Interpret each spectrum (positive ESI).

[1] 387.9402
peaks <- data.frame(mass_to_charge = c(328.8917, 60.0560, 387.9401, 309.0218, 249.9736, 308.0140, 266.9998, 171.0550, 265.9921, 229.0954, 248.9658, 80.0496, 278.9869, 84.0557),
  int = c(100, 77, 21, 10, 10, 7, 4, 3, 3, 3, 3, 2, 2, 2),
  annotation = c("C10H7Br2N2O+ loss of CH5N3", NA, "C11H12Br2N5O+ (precursor)", "C11H12BrN5O+•", NA, "C11H11BrN5O+ loss of HBr", NA, NA, NA, NA, NA, NA, NA, NA))
Assignment: Ion C11H12Br2N5O+, likely [M+H]+ of C11H11Br2N5O; structure open. Class: Carboxylic acids and derivatives. (p = 0.97). RT = 132 s.
Candidates for C11H11Br2N5O [M+H]+, with the chance of each: cylindradine A, NC1=NC2c3[nH]c(Br)c(Br)c3C(=O)N3CCCC23N1 0.17; Dibromoisophakellin, N=C1NC2c3c([nH]c(Br)c3Br)C(=O)N3CCCC23N1 0.13; Dibromophakellin - CASMI2016 Category 1 - Challenge 6, NC1=NC2n3c(cc(Br)c3Br)C(=O)N3CCCC23N1 0.06; not listed 0.64

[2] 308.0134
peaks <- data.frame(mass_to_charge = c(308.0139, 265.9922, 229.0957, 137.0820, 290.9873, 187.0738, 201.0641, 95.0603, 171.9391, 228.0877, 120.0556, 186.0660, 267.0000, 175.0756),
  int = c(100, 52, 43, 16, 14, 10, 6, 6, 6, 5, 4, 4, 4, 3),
  annotation = c("C11H11BrN5O+ (precursor)", "C10H9BrN3O+ loss of CH2N2", "C11H11N5O+•", "C6H9N4+", "C11H8BrN4O+ loss of NH3", "C10H9N3O+•", "C9H7N5O+•", "C5H7N2+", "C5H3BrNO+", "C11H10N5O+ loss of HBr", "C6H6N3+", "C10H8N3O+", NA, NA))
Assignment: Ion C11H11BrN5O+, likely [M+H]+ of C11H10BrN5O; structure open. (p = 0.94). RT = 134 s

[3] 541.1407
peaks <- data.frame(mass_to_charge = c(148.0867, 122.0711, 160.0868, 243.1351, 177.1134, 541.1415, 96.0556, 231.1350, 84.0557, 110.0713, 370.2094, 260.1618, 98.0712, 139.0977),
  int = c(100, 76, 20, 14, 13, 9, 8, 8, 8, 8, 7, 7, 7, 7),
  annotation = c("C8H10N3+", "C6H8N3+", "C9H10N3+", "C12H15N6+", NA, "C22H26BrN10O2+ (precursor)", "C4H6N3+", "C11H15N6+", NA, "C5H8N3+", "C17H24N9O+", "C12H18N7+", "C4H8N3+", "C6H11N4+"))
Assignment: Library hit: Nc1nc(C2C(CNC(=O)c3cc(Br)c[nH]3)C(CNC(=O)c3ccc[nH]3)C2c2cnc(N)[nH]2)c[nH]1; C22H25BrN10O2; [M+H]+. RT = 135 s

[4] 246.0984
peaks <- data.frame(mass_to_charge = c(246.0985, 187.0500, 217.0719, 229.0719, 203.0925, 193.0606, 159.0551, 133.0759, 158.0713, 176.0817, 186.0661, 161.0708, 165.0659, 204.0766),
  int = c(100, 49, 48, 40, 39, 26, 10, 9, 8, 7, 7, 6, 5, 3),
  annotation = c("C11H12N5O2+ (precursor)", "C10H7N2O2+ loss of CH5N3", "C10H9N4O2+ loss of CH3N", "C11H9N4O2+ loss of NH3", "C10H11N4O+ loss of HNCO", NA, "C9H7N2O+ loss of C2H5N3O", "C8H9N2+", "C9H8N3+ loss of C2H4N2O2", "C9H10N3O+ loss of C2H2N2O", "C10H8N3O+ loss of CH4N2O", "C9H9N2O+ loss of C2H3N3O", "C8H9N2O2+ loss of C3H3N3", "C10H10N3O2+ loss of CH2N2"))
Assignment: The ion is C11H12N5O2+. (p = 1.00). RT = 136 s

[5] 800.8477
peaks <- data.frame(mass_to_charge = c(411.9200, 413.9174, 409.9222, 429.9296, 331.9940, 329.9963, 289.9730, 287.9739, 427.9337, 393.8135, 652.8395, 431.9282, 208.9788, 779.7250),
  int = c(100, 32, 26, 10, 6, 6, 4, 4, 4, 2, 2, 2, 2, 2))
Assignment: Unknown. RT = 137 s

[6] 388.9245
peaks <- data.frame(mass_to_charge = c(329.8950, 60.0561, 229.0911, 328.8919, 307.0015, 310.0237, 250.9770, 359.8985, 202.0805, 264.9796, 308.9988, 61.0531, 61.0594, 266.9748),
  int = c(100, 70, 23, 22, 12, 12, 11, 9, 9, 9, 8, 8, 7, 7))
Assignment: Unknown. RT = 152 s

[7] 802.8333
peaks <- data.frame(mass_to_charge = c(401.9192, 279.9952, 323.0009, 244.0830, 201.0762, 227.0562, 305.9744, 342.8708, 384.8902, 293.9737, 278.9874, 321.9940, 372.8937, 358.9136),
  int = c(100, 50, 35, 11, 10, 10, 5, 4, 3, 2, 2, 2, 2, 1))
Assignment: No confident match or formula. RT = 155 s

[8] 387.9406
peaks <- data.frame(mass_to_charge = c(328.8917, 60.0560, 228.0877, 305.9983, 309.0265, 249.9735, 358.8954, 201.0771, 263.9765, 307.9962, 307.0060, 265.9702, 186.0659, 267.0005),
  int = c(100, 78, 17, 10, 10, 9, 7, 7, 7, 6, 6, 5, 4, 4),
  annotation = c("C10H7Br2N2O+ loss of CH5N3", NA, NA, NA, NA, NA, NA, "C10H9N4O+", "C10H7BrN3O+", NA, NA, NA, "C10H8N3O+", NA))
Assignment: Ion C11H12Br2N5O+, likely [M+H]+ of C11H11Br2N5O; structure open. (p = 0.94). RT = 155 s.
Candidates for C11H11Br2N5O [M+H]+, with the chance of each: cylindradine A, NC1=NC2c3[nH]c(Br)c(Br)c3C(=O)N3CCCC23N1 0.16; Dibromoisophakellin, N=C1NC2c3c([nH]c(Br)c3Br)C(=O)N3CCCC23N1 0.13; Dibromophakellin - CASMI2016 Category 1 - Challenge 6, NC1=NC2n3c(cc(Br)c3Br)C(=O)N3CCCC23N1 0.06; not listed 0.65

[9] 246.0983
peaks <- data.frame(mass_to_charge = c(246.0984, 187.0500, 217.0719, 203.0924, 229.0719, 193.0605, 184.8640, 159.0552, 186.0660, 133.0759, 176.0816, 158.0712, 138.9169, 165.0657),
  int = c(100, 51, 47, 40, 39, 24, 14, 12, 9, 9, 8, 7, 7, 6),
  annotation = c("C11H12N5O2+ (precursor)", "C10H7N2O2+ loss of CH5N3", "C10H9N4O2+ loss of CH3N", "C10H11N4O+ loss of HNCO", "C11H9N4O2+ loss of NH3", NA, NA, "C9H7N2O+ loss of C2H5N3O", "C10H8N3O+ loss of CH4N2O", "C8H9N2+", "C9H10N3O+ loss of C2H2N2O", "C9H8N3+ loss of C2H4N2O2", NA, "C8H9N2O2+ loss of C3H3N3"))
Assignment: The ion is C11H12N5O2+. (p = 1.00). RT = 159 s

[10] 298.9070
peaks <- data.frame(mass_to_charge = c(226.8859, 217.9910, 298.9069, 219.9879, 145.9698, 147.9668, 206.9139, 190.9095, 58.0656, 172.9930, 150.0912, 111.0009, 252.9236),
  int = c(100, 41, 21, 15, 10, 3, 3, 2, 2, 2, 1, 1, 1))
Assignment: Unknown. RT = 168 s

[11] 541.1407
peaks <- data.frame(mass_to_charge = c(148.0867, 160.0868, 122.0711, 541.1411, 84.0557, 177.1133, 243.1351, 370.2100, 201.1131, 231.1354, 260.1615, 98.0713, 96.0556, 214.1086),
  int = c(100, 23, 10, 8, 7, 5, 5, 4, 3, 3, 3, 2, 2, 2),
  annotation = c("C8H10N3+", "C9H10N3+", "C6H8N3+", "C22H26BrN10O2+ (precursor)", NA, NA, "C12H15N6+", "C17H24N9O+", NA, "C11H15N6+", "C12H18N7+", "C4H8N3+", "C4H6N3+", NA))
Assignment: Level 3: C22H25BrN10O2 | [M+H]+ | Nc1nc(C2C(CNC(=O)c3cc(Br)c[nH]3)C(CNC(=O)c3ccc[nH]3)C2c2cnc(N)[nH]2)c[nH]1 or isomer. Belongs to Organic acids and derivatives > Carboxylic acids and derivatives. RT = 181 s

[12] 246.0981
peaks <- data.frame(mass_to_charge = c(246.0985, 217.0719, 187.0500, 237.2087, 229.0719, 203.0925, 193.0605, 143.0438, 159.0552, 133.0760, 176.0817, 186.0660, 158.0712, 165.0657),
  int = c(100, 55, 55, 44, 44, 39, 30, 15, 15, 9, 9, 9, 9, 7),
  annotation = c("C11H12N5O2+ (precursor)", "C10H9N4O2+ loss of CH3N", "C10H7N2O2+ loss of CH5N3", NA, "C11H9N4O2+ loss of NH3", "C10H11N4O+ loss of HNCO", NA, NA, "C9H7N2O+ loss of C2H5N3O", "C8H9N2+", "C9H10N3O+ loss of C2H2N2O", "C10H8N3O+ loss of CH4N2O", "C9H8N3+ loss of C2H4N2O2", "C8H9N2O2+ loss of C3H3N3"))
Assignment: Ion C11H12N5O2+, likely [M+H]+ of C11H11N5O2; structure open. (p = 0.98). RT = 182 s.
Candidates for C11H11N5O2 [M+H]+, with the chance of each: N=C1NC(=O)C(=C2CCNC(=O)c3[nH]ccc32)N1 0.42; NC1=NC(=C2CNC(=O)c3[nH]ccc3C2)C(=O)N1 0.05; not listed 0.53

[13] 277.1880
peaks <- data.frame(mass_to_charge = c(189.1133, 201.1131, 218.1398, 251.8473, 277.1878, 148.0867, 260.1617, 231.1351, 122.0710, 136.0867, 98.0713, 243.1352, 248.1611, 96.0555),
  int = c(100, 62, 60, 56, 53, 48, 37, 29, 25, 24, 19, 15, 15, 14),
  annotation = c("C10H13N4+ loss of C2H8N4", NA, "C11H16N5+ loss of CH5N3", NA, "C12H21N8+ (precursor)", "C8H10N3+", "C12H18N7+ loss of NH3", "C11H15N6+ loss of CH6N2", "C6H8N3+", "C7H10N3+", "C4H8N3+", NA, "C11H18N7+ loss of CH3N", "C4H6N3+"))
Assignment: Ion C12H21N8+, likely [M+H]+ of C12H20N8; structure open. (p = 0.96). RT = 198 s

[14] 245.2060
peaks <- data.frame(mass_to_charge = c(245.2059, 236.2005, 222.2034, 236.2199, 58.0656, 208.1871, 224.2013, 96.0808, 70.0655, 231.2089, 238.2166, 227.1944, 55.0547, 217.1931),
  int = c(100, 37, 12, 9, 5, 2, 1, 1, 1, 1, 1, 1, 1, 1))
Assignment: No confident match or formula. RT = 200 s

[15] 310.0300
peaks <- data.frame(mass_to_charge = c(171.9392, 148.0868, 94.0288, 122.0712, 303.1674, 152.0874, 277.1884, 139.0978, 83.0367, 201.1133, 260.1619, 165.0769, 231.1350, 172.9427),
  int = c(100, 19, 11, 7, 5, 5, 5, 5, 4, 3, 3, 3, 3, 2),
  annotation = c("C5H3BrNO+", "C8H10N3+", "C5H4NO+", "C6H8N3+", NA, NA, NA, "C6H11N4+", NA, NA, NA, NA, NA, NA))
Assignment: Ion C11H13BrN5O+, likely [M+H]+ of C11H12BrN5O; structure open. (p = 0.93). RT = 216 s.
Candidates for C11H12BrN5O [M+H]+, with the chance of each: Nc1ncc(CC=CNC(=O)c2cc(Br)c[nH]2)[nH]1 0.16; N=c1[nH]cc(C=CCNC(=O)c2ccc(Br)[nH]2)[nH]1 0.08; NC1=NCC(=CC2CN=C(c3cc(Br)c[nH]3)O2)N1 0.05; not listed 0.71

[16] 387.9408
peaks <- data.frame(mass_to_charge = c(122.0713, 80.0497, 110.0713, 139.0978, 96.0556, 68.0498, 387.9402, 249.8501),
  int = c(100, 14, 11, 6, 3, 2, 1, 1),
  annotation = c("C6H8N3+", "C5H6N+", "C5H8N3+", "C6H11N4+", "C4H6N3+", "C4H6N+", "C11H12Br2N5O+ (precursor)", NA))
Assignment: Oroidin - CASMI2016 Category 1 - Challenge 7, C11H11Br2N5O, [M+H]+, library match (level 2). SMILES Nc1nc(C=CCNC(=O)c2cc(Br)c(Br)[nH]2)c[nH]1 A positional isomer or stereoisomer could give the same spectrum. Compound class: Carboxylic acids and derivatives. RT = 223 s

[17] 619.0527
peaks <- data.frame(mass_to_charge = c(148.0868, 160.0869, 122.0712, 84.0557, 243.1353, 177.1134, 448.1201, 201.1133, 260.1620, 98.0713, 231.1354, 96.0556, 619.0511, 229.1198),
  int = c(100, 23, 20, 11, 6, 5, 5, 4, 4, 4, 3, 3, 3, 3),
  annotation = c("C8H10N3+", "C9H10N3+", "C6H8N3+", "C3H6N3+", "C12H15N6+", NA, "C17H23BrN9O+", "C11H13N4+", NA, NA, NA, NA, "C22H25Br2N10O2+ (precursor)", NA))
Assignment: Ion C22H25Br2N10O2+, likely [M+H]+ of C22H24Br2N10O2; structure open. (p = 0.99). RT = 224 s.
Candidates for C22H24Br2N10O2 [M+H]+, with the chance of each: Sceptrin, N=c1[nH]cc(C2C(CNC(=O)c3cc(Br)c[nH]3)C(CNC(=O)c3cc(Br)c[nH]3)C2c2c[nH]c(=N)[nH]2)[nH]1 0.39; Ageliferin, Nc1nc(C2c3[nH]c(N)nc3CC(CNC(=O)c3cc(Br)c[nH]3)C2CNC(=O)c2cc(Br)c[nH]2)c[nH]1 0.28; Nc1ncc(C(CCNC(=O)c2cc(Br)c[nH]2)c2[nH]c(N)nc2C=CCNC(=O)c2cc(Br)c[nH]2)[nH]1 0.09; not listed 0.24

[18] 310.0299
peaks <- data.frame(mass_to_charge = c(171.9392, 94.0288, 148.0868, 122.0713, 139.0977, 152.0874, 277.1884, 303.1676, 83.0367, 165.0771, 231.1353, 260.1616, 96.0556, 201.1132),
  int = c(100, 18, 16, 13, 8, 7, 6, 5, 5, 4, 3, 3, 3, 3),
  annotation = c("C5H3BrNO+", "C5H4NO+", "C8H10N3+", "C6H8N3+", "C6H11N4+", NA, NA, NA, NA, NA, NA, NA, NA, NA))
Assignment: Ion C11H13BrN5O+, likely [M+H]+ of C11H12BrN5O; structure open. (p = 0.93). RT = 239 s.
Candidates for C11H12BrN5O [M+H]+, with the chance of each: Nc1ncc(CC=CNC(=O)c2cc(Br)c[nH]2)[nH]1 0.16; N=c1[nH]cc(C=CCNC(=O)c2ccc(Br)[nH]2)[nH]1 0.08; NC1=NCC(=CC2CN=C(c3cc(Br)c[nH]3)O2)N1 0.05; not listed 0.71

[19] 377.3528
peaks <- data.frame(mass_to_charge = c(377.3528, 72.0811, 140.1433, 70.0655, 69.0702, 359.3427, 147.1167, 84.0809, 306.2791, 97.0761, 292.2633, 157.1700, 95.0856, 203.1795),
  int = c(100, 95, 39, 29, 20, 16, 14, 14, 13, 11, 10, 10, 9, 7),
  annotation = c("C24H45N2O+ (precursor)", "C4H10N+", "C9H18N+", "C4H8N+", "C5H9+", "C24H43N2+ loss of H2O", "C11H15+", "C5H10N+", "C20H36NO+ loss of C4H9N", "C5H9N2+", "C19H34NO+ loss of C5H11N", "C9H21N2+", "C7H11+", "C15H23+"))
Assignment: Ion C24H45N2O+, likely [M+H]+ of C24H44N2O; structure open. (p = 0.93). RT = 247 s

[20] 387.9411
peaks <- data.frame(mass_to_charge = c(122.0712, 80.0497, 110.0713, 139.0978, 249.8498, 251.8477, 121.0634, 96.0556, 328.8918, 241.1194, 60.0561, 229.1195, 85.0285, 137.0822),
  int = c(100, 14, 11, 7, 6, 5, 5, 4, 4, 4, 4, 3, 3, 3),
  annotation = c("C6H8N3+", "C5H6N+", "C5H8N3+", "C6H11N4+", "C5H2Br2NO+", NA, NA, "C4H6N3+", NA, NA, NA, NA, NA, NA))
Assignment: Ion C11H12Br2N5O+, likely [M+H]+ of C11H11Br2N5O; structure open. Class: Carboxylic acids and derivatives. (p = 0.95). RT = 247 s.
Candidates for C11H11Br2N5O [M+H]+, with the chance of each: NC1=NC2C(=CCCNC(=O)c3cc(Br)c(Br)n32)N1 0.22; Dibromophakellin - CASMI2016 Category 1 - Challenge 6, NC1=NC2n3c(cc(Br)c3Br)C(=O)N3CCCC23N1 0.21; Oroidin - CASMI2016 Category 1 - Challenge 7, Nc1nc(C=CCNC(=O)c2cc(Br)c(Br)[nH]2)c[nH]1 0.06; not listed 0.51

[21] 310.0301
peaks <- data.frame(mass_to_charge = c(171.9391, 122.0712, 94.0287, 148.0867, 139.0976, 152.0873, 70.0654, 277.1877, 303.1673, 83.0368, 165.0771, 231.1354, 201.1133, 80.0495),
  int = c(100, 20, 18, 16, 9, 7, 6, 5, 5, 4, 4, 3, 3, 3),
  annotation = c("C5H3BrNO+", "C6H8N3+", "C5H4NO+", "C8H10N3+", "C6H11N4+", NA, "C4H8N+", NA, NA, NA, NA, NA, NA, NA))
Assignment: Ion C11H13BrN5O+, likely [M+H]+ of C11H12BrN5O; structure open. (p = 0.93). RT = 269 s.
Candidates for C11H12BrN5O [M+H]+, with the chance of each: Nc1ncc(CC=CNC(=O)c2cc(Br)c[nH]2)[nH]1 0.16; N=c1[nH]cc(C=CCNC(=O)c2ccc(Br)[nH]2)[nH]1 0.08; NC1=NCC(=CC2CN=C(c3cc(Br)c[nH]3)O2)N1 0.05; not listed 0.71

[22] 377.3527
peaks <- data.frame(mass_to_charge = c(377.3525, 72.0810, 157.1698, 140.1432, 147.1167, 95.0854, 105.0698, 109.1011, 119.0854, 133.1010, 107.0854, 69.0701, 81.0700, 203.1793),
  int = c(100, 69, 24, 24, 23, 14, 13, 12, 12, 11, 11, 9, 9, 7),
  annotation = c("C24H45N2O+ (precursor)", "C4H10N+", "C9H21N2+", "C9H18N+", "C11H15+", "C7H11+", "C8H9+", "C8H13+", "C9H11+", "C10H13+", "C8H11+", "C5H9+", "C6H9+", "C15H23+"))
Assignment: Ion C24H45N2O+, likely [M+H]+ of C24H44N2O; structure open. (p = 0.94). RT = 269 s

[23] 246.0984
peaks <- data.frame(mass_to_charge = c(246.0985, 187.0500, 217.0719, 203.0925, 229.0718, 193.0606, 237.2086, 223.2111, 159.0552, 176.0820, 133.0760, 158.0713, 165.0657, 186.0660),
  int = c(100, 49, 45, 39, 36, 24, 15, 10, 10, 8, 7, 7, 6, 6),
  annotation = c("C11H12N5O2+ (precursor)", "C10H7N2O2+ loss of CH5N3", "C10H9N4O2+ loss of CH3N", "C10H11N4O+ loss of HNCO", "C11H9N4O2+ loss of NH3", NA, NA, NA, "C9H7N2O+ loss of C2H5N3O", "C9H10N3O+ loss of C2H2N2O", "C8H9N2+", "C9H8N3+ loss of C2H4N2O2", "C8H9N2O2+ loss of C3H3N3", "C10H8N3O+ loss of CH4N2O"))
Assignment: Ion C11H12N5O2+, likely [M+H]+ of C11H11N5O2; structure open. (p = 0.98). RT = 286 s.
Candidates for C11H11N5O2 [M+H]+, with the chance of each: N=C1NC(=O)C(=C2CCNC(=O)c3[nH]ccc32)N1 0.42; NC1=NC(=C2CNC(=O)c3[nH]ccc3C2)C(=O)N1 0.05; not listed 0.53

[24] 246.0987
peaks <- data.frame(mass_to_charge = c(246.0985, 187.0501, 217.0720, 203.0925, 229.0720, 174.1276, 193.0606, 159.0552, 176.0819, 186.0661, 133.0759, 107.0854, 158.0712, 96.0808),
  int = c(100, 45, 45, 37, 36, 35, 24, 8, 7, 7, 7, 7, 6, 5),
  annotation = c("C11H12N5O2+ (precursor)", "C10H7N2O2+ loss of CH5N3", "C10H9N4O2+ loss of CH3N", "C10H11N4O+ loss of HNCO", "C11H9N4O2+ loss of NH3", NA, NA, "C9H7N2O+ loss of C2H5N3O", "C9H10N3O+ loss of C2H2N2O", "C10H8N3O+ loss of CH4N2O", "C8H9N2+", "C8H11+", "C9H8N3+ loss of C2H4N2O2", NA))
Assignment: Ion C11H12N5O2+, likely [M+H]+ of C11H11N5O2; structure open. (p = 0.97). RT = 309 s.
Candidates for C11H11N5O2 [M+H]+, with the chance of each: N=C1NC(=O)C(=C2CCNC(=O)c3[nH]ccc32)N1 0.23; NC1=NC(=C2CNC(=O)c3[nH]ccc3C2)C(=O)N1 0.04; not listed 0.73

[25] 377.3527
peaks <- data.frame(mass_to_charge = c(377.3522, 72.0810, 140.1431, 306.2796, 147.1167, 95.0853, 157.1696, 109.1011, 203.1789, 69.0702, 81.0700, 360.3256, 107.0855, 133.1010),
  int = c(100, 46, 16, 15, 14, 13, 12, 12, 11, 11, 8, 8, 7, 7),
  annotation = c("C24H45N2O+ (precursor)", "C4H10N+", "C9H18N+", "C20H36NO+ loss of C4H9N", "C11H15+", "C7H11+", "C9H21N2+", "C8H13+", "C15H23+", "C5H9+", "C6H9+", "C24H42NO+ loss of NH3", "C8H11+", "C10H13+"))
Assignment: Ion C24H45N2O+, likely [M+H]+ of C24H44N2O; structure open. (p = 0.93). RT = 317 s

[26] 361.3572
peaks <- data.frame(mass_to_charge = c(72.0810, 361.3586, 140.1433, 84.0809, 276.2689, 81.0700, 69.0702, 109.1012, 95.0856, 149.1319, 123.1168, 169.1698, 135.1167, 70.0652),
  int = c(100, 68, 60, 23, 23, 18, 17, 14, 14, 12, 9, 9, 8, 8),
  annotation = c("C4H10N+", "C24H45N2+ (precursor)", "C9H18N+", "C5H10N+", "C19H34N+ loss of C5H11N", "C6H9+", "C5H9+", "C8H13+", "C7H11+", "C11H17+", "C9H15+", "C10H21N2+", "C10H15+", "C4H8N+"))
Assignment: Ion C24H45N2+, likely [M+H]+ of C24H44N2; structure open. (p = 0.95). RT = 335 s

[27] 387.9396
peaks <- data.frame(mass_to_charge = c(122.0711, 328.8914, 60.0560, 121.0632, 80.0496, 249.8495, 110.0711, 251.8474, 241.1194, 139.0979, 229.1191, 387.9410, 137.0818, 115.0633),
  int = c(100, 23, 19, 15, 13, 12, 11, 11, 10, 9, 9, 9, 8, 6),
  annotation = c("C6H8N3+", "C10H7Br2N2O+ loss of CH5N3", NA, "C6H7N3+•", "C5H6N+", "C5H2Br2NO+", "C5H8N3+", NA, NA, "C6H11N4+", NA, "C11H12Br2N5O+ (precursor)", "C6H9N4+", NA))
Assignment: Ion C11H12Br2N5O+, likely [M+H]+ of C11H11Br2N5O; structure open. Class: Carboxylic acids and derivatives. (p = 0.93). RT = 346 s.
Candidates for C11H11Br2N5O [M+H]+, with the chance of each: NC1=NC2C(=CCCNC(=O)c3cc(Br)c(Br)n32)N1 0.22; Dibromophakellin - CASMI2016 Category 1 - Challenge 6, NC1=NC2n3c(cc(Br)c3Br)C(=O)N3CCCC23N1 0.21; Oroidin - CASMI2016 Category 1 - Challenge 7, Nc1nc(C=CCNC(=O)c2cc(Br)c(Br)[nH]2)c[nH]1 0.06; not listed 0.51

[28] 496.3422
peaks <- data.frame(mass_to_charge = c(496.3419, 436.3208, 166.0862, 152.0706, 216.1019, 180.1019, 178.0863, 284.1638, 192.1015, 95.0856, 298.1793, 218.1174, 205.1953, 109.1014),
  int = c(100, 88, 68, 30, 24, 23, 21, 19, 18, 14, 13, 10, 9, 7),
  annotation = c("C31H46NO4+ (precursor)", "C29H42NO2+ loss of C2H4O2", "C9H12NO2+", "C8H10NO2+", "C13H14NO2+", "C10H14NO2+", "C10H12NO2+", "C18H22NO2+", "C11H14NO2+", "C7H11+", "C19H24NO2+", "C13H16NO2+", "C15H25+", "C8H13+"))
Assignment: The ion is C31H46NO4+. (p = 0.99). RT = 357 s

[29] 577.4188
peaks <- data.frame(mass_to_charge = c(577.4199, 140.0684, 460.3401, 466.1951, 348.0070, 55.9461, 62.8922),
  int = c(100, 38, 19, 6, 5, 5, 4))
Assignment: Unknown. RT = 360 s

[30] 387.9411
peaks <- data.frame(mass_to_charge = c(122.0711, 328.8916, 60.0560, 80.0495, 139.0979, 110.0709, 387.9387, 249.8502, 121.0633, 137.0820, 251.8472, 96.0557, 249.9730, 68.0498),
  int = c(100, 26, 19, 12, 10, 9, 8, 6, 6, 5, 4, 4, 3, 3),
  annotation = c("C6H8N3+", "C10H7Br2N2O+ loss of CH5N3", NA, "C5H6N+", "C6H11N4+", "C5H8N3+", "C11H12Br2N5O+ (precursor)", "C5H2Br2NO+", NA, "C6H9N4+", NA, "C4H6N3+", NA, NA))
Assignment: Ion C11H12Br2N5O+, likely [M+H]+ of C11H11Br2N5O; structure open. Class: Carboxylic acids and derivatives. (p = 0.97). RT = 390 s.
Candidates for C11H11Br2N5O [M+H]+, with the chance of each: NC1=NC2C(=CCCNC(=O)c3cc(Br)c(Br)n32)N1 0.22; Dibromophakellin - CASMI2016 Category 1 - Challenge 6, NC1=NC2n3c(cc(Br)c3Br)C(=O)N3CCCC23N1 0.21; Oroidin - CASMI2016 Category 1 - Challenge 7, Nc1nc(C=CCNC(=O)c2cc(Br)c(Br)[nH]2)c[nH]1 0.06; not listed 0.51

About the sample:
Source given for the study: environmental samples
MS platform: Q Exactive
Method: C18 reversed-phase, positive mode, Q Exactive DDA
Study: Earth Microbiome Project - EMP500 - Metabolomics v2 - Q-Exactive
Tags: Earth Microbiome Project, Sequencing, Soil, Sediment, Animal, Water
